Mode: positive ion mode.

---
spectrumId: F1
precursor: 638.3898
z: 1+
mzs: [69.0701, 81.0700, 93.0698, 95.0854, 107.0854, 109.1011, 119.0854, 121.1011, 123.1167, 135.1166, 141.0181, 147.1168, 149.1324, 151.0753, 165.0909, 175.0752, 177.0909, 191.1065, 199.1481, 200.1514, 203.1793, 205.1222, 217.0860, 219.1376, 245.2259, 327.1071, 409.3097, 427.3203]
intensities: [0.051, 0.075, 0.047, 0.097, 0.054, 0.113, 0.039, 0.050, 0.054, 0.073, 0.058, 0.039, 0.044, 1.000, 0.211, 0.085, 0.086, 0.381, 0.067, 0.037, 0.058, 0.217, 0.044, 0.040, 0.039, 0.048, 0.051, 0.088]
Ion C34H56NO10+, likely [M+NH4]+ of C34H52O10; structure open. Confidence 0.97. RT = 5.6 min.
Peaks:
  m/z 69.0701 C5H9+
  m/z 81.0700 C6H9+
  m/z 93.0698 C7H9+
  m/z 95.0854 C7H11+
  m/z 107.0854 C8H11+
  m/z 109.1011 C8H13+
  m/z 123.1167 C9H15+
  m/z 135.1166 C10H15+
  m/z 141.0181 C6H5O4+
  m/z 149.1324 C11H17+
  m/z 151.0753 C9H11O2+
  m/z 165.0909 C10H13O2+
  m/z 175.0752 C11H11O2+
  m/z 177.0909 C11H13O2+
  m/z 191.1065 C12H15O2+
  m/z 199.1481 C15H19+
  m/z 203.1793 C15H23+
  m/z 205.1222 C13H17O2+
  m/z 217.0860 C13H13O3+
  m/z 219.1376 C14H19O2+
  m/z 327.1071 C15H19O8+
  m/z 409.3097 C28H41O2+
  m/z 427.3203 C28H43O3+

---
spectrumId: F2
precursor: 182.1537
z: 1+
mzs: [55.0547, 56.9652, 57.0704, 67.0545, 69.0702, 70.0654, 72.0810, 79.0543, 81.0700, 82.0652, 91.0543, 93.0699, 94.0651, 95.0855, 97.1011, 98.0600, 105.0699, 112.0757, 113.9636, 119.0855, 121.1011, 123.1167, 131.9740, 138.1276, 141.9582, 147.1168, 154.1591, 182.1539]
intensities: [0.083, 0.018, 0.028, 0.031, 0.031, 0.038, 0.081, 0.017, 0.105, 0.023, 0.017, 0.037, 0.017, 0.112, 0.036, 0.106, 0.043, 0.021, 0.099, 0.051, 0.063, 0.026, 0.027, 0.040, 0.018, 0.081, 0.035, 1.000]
The ion is C11H20NO+. Confidence 0.98. RT = 5.7 min.
Peaks:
  m/z 55.0547 C4H7+ (loss of C7H13NO)
  m/z 57.0704 C4H9+ (loss of C7H11NO)
  m/z 67.0545 C5H7+ (loss of C6H13NO)
  m/z 69.0702 C5H9+ (loss of C6H11NO)
  m/z 70.0654 C4H8N+ (loss of C7H12O)
  m/z 72.0810 C4H10N+ (loss of C7H10O)
  m/z 79.0543 C6H7+ (loss of C5H13NO)
  m/z 81.0700 C6H9+ (loss of C5H11NO)
  m/z 82.0652 C5H8N+ (loss of C6H12O)
  m/z 91.0543 C7H7+ (loss of C4H13NO)
  m/z 93.0699 C7H9+ (loss of C4H11NO)
  m/z 94.0651 C6H8N+ (loss of C5H12O)
  m/z 95.0855 C7H11+ (loss of C4H9NO)
  m/z 97.1011 C7H13+ (loss of C4H7NO)
  m/z 98.0600 C5H8NO+ (loss of C6H12)
  m/z 105.0699 C8H9+ (loss of C3H11NO)
  m/z 112.0757 C6H10NO+ (loss of C5H10)
  m/z 119.0855 C9H11+ (loss of C2H9NO)
  m/z 123.1167 C9H15+ (loss of C2H5NO)
  m/z 138.1276 C9H16N+ (loss of C2H4O)
  m/z 147.1168 C11H15+ (loss of H2O + NH3)
  m/z 154.1591 C10H20N+ (loss of CO)
  m/z 182.1539 C11H20NO+ (precursor)

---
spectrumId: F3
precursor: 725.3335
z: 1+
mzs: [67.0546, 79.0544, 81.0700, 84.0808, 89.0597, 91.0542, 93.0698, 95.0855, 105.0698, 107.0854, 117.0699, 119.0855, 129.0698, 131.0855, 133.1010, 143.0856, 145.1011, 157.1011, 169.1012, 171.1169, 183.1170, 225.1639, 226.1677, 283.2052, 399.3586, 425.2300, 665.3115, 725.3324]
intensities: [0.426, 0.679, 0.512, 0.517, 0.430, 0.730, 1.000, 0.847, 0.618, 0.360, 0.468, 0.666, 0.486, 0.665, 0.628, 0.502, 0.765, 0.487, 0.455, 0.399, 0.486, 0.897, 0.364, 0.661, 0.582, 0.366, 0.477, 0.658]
Precursor ion composition C31H53N2O17+; no structure assigned. RT = 5.8 min.
Peaks:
  m/z 67.0546 C5H7+
  m/z 79.0544 C6H7+
  m/z 81.0700 C6H9+
  m/z 84.0808 C5H10N+
  m/z 89.0597 C4H9O2+
  m/z 91.0542 C7H7+
  m/z 93.0698 C7H9+
  m/z 95.0855 C7H11+
  m/z 105.0698 C8H9+
  m/z 107.0854 C8H11+
  m/z 117.0699 C9H9+
  m/z 119.0855 C9H11+
  m/z 129.0698 C10H9+
  m/z 131.0855 C10H11+
  m/z 143.0856 C11H11+
  m/z 145.1011 C11H13+
  m/z 157.1011 C12H13+
  m/z 169.1012 C13H13+
  m/z 171.1169 C13H15+
  m/z 183.1170 C14H15+
  m/z 225.1639 C17H21+
  m/z 283.2052 C20H27O+
  m/z 399.3586 C23H47N2O3+
  m/z 425.2300 C21H33N2O7+
  m/z 665.3115 C29H49N2O15+ (loss of C2H4O2)
  m/z 725.3324 C31H53N2O17+ (precursor)

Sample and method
Species: Homo sapiens
Acquired on: Q Exactive
Study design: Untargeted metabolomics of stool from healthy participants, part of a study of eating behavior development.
Extract: ethanol-water (9:1)
Method: C18 RP-UHPLC, Q Exactive, positive mode
Clinical group: healthy
Material: stool
Dataset: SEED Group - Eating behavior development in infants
Keywords: Metabolomics
Repository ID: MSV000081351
